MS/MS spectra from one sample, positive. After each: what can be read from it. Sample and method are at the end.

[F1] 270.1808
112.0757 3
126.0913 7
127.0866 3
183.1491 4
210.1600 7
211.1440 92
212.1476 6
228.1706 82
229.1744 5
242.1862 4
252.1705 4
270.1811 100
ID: Likely formula C13H23N3O3 ([M+H]+, ion C13H24N3O3+). Likely class: Carboxylic acids and derivatives. Estimated probability 0.87. Elutes at 102 s.
Candidates for C13H23N3O3 [M+H]+, with the chance of each: CC(=O)NCCCCC1NC(=O)C(C(C)C)NC1=O (in silico): 0.16; not listed: 0.84
Fragment ions: 270.1811 = C13H24N3O3+ (precursor); 242.1862 = C12H24N3O2+ (CO lost); 228.1706 = C11H22N3O2+ (C2H2O lost); 211.1440 = C11H19N2O2+ (C2H5NO lost); 210.1600 = C11H20N3O+ (C2H4O2 lost); 183.1491 = C10H19N2O+ (C3H5NO2 lost); 126.0913 = C7H12NO+

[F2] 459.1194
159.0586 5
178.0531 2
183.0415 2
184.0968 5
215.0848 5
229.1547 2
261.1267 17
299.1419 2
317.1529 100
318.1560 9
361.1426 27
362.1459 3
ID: Likely formula C15H27N2O10PS ([M+H]+, ion C15H28N2O10PS+). Estimated probability 0.91. Elutes at 107 s.
Candidates for C15H27N2O10PS [M+H]+, with the chance of each: CC(C(=O)O)C(=O)SCCNC(=O)CCNC(=O)C(O)C(C)(C)COP(=O)(O)O: 0.17; not listed: 0.83
Fragment ions: 361.1426 = C15H25N2O6S+ (H3PO4 lost); 317.1529 = C14H25N2O4S+; 261.1267 = C11H21N2O3S+; 215.0848 = C9H15N2O2S+; 184.0968 = C9H14NO3+; 159.0586 = C6H11N2OS+

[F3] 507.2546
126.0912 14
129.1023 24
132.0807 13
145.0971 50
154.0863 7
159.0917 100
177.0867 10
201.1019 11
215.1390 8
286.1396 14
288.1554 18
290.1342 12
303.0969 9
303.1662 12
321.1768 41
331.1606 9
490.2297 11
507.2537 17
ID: Likely formula C23H34N6O7 ([M+H]+, ion C23H35N6O7+). Estimated probability 0.97. Elutes at 108 s.
Fragment ions: 507.2537 = C23H35N6O7+ (precursor); 490.2297 = C23H32N5O7+ (NH3 lost); 331.1606 = C13H23N4O6+; 321.1768 = C12H25N4O6+; 303.1662 = C12H23N4O5+; 303.0969 = C15H15N2O5+; 290.1342 = C11H20N3O6+; 288.1554 = C12H22N3O5+; 286.1396 = C12H20N3O5+; 215.1390 = C10H19N2O3+; 201.1019 = C12H13N2O+; 177.0867 = C6H13N2O4+; 159.0917 = C10H11N2+; 154.0863 = C8H12NO2+; 145.0971 = C6H13N2O2+; 132.0807 = C9H10N+; 129.1023 = C6H13N2O+; 126.0912 = C7H12NO+

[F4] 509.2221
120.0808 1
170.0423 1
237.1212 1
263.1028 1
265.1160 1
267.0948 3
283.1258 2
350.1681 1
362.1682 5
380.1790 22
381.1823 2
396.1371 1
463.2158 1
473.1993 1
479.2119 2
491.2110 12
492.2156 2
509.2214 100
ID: Likely formula C21H34N4O9 ([M+Na]+, ion C21H34N4NaO9+). Likely class: Polypeptides. Estimated probability 0.99. Elutes at 134 s.
Fragment ions: 509.2214 = C21H34N4NaO9+ (precursor); 491.2110 = C21H32N4NaO8+ (H2O lost); 479.2119 = C20H32N4NaO8+ (CH2O lost); 463.2158 = C20H32N4NaO7+ (CH2O2 lost); 380.1790 = C16H27N3NaO6+; 362.1682 = C16H25N3NaO5+; 120.0808 = C8H10N+

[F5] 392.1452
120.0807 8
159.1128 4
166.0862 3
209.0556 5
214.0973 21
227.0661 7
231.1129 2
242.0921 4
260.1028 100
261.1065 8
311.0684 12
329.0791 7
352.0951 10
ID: Likely formula C18H21N3O7 ([M+H]+, ion C18H22N3O7+). Estimated probability 0.94. Elutes at 137 s.
Candidates for C18H21N3O7 [M+H]+, with the chance of each: O=C(NC(Cc1ccccc1)C(=O)O)c1cn(C2OC(CO)C(O)C2O)cn1 (in silico): 0.12; not listed: 0.88
Fragment ions: 260.1028 = C13H14N3O3+; 227.0661 = C9H11N2O5+; 214.0973 = C12H12N3O+; 209.0556 = C9H9N2O4+; 159.1128 = C7H15N2O2+; 120.0807 = C8H10N+

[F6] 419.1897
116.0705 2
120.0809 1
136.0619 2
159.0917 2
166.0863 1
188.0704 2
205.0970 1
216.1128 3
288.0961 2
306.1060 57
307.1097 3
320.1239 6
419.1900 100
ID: Likely formula C18H28N4O6 ([M+Na]+, ion C18H28N4NaO6+). Estimated probability 0.96. Elutes at 139 s.
Fragment ions: 419.1900 = C18H28N4NaO6+ (precursor); 320.1239 = C15H18N3O5+ (C3H10NNaO lost); 306.1060 = C12H17N3NaO5+; 216.1128 = C12H14N3O+

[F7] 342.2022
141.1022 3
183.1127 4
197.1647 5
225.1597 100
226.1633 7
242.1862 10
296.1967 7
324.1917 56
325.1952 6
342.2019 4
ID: Likely formula C16H27N3O5 ([M+H]+, ion C16H28N3O5+). Likely class: Carboxylic acids and derivatives. Estimated probability 0.91. Elutes at 142 s.
Fragment ions: 342.2019 = C16H28N3O5+ (precursor); 324.1917 = C16H26N3O4+ (H2O lost); 296.1967 = C15H26N3O3+ (CH2O2 lost); 242.1862 = C12H24N3O2+; 225.1597 = C12H21N2O2+; 197.1647 = C11H21N2O+; 183.1127 = C9H15N2O2+

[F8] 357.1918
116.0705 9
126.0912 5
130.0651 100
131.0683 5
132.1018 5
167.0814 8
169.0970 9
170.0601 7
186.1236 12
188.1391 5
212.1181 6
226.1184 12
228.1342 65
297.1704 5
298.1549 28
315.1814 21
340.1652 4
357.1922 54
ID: Likely formula C19H24N4O3 ([M+H]+, ion C19H25N4O3+). Estimated probability 0.92. Elutes at 143 s.
Candidates for C19H24N4O3 [M+H]+, with the chance of each: CC(=O)NCCCCC1NC(=O)C(Cc2c[nH]c3ccccc23)NC1=O (in silico): 0.16; not listed: 0.84
Fragment ions: 357.1922 = C19H25N4O3+ (precursor); 340.1652 = C19H22N3O3+ (NH3 lost); 315.1814 = C17H23N4O2+ (C2H2O lost); 298.1549 = C17H20N3O2+ (C2H5NO lost); 297.1704 = C17H21N4O+ (C2H4O2 lost); 228.1342 = C10H18N3O3+; 226.1184 = C10H16N3O3+; 212.1181 = C13H14N3+; 188.1391 = C8H18N3O2+; 186.1236 = C8H16N3O2+; 170.0601 = C11H8NO+; 169.0970 = C8H13N2O2+; 167.0814 = C8H11N2O2+; 132.1018 = C6H14NO2+; 130.0651 = C9H8N+; 126.0912 = C7H12NO+; 116.0705 = C5H10NO2+

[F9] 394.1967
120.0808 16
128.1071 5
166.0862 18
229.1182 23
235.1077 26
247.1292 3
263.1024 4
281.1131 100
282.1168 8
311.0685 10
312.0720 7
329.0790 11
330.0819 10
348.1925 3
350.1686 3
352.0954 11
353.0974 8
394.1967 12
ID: Likely formula C19H27N3O6 ([M+H]+, ion C19H28N3O6+). Estimated probability 0.97. Elutes at 148 s.
Fragment ions: 394.1967 = C19H28N3O6+ (precursor); 281.1131 = C13H17N2O5+; 235.1077 = C12H15N2O3+; 229.1182 = C10H17N2O4+; 166.0862 = C9H12NO2+; 128.1071 = C7H14NO+; 120.0808 = C8H10N+

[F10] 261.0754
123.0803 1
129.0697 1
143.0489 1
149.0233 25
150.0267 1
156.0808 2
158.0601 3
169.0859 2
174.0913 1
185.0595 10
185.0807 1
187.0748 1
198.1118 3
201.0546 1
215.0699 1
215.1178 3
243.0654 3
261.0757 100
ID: The ion is C14H13O5+. Estimated probability 0.99. Elutes at 152 s.
Fragment ions: 261.0757 = C14H13O5+ (precursor); 243.0654 = C14H11O4+ (H2O lost); 215.0699 = C13H11O3+ (CH2O2 lost); 201.0546 = C12H9O3+ (C2H4O2 lost); 187.0748 = C12H11O2+ (C2H2O3 lost); 185.0595 = C12H9O2+ (C2H4O3 lost); 149.0233 = C8H5O3+; 129.0697 = C10H9+

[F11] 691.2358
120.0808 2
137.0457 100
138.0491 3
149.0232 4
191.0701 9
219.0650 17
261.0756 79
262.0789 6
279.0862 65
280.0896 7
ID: Formula only (level 4): C24H42N4O17S, [M+H]+. Elutes at 152 s.
Fragment ions: 219.0650 = C12H11O4+; 191.0701 = C11H11O3+; 137.0457 = C5H5N4O+

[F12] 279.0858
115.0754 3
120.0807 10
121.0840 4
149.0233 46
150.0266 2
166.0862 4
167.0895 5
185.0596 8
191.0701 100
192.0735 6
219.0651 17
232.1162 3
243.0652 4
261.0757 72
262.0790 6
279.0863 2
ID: Likely formula C14H14O6 ([M+H]+, ion C14H15O6+). Estimated probability 0.95. Elutes at 153 s.
Candidates for C14H14O6 [M+H]+, with the chance of each: Alternaritin D, Cc1cc(O)cc2oc(CC(O)CC(=O)O)cc(=O)c12: 0.34; Cc1cc(O)c2c(=O)cc(CC(O)CC(=O)O)oc2c1 (in silico): 0.03; not listed: 0.63
Fragment ions: 279.0863 = C14H15O6+ (precursor); 261.0757 = C14H13O5+ (H2O lost); 219.0651 = C12H11O4+ (C2H4O2 lost); 191.0701 = C11H11O3+ (C3H4O3 lost); 185.0596 = C12H9O2+ (C2H6O4 lost); 149.0233 = C8H5O3+

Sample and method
Organism: Streptomyces sp.
MS platform: Q Exactive
Preparation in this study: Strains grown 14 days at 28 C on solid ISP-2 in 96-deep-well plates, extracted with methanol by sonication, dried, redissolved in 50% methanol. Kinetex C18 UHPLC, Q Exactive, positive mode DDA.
Study design: Culture extracts of about 100 Streptomyces strains grown on ISP-2 agar medium were profiled by untargeted LC-MS/MS to expand public MS/MS data on actinomycete natural products. The design is a survey of many strains, with no treatment comparison.
Extract: methanol
Method: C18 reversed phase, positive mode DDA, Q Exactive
Material: culture extract
Medium: ISP-2 agar
Time: 14 days
Study: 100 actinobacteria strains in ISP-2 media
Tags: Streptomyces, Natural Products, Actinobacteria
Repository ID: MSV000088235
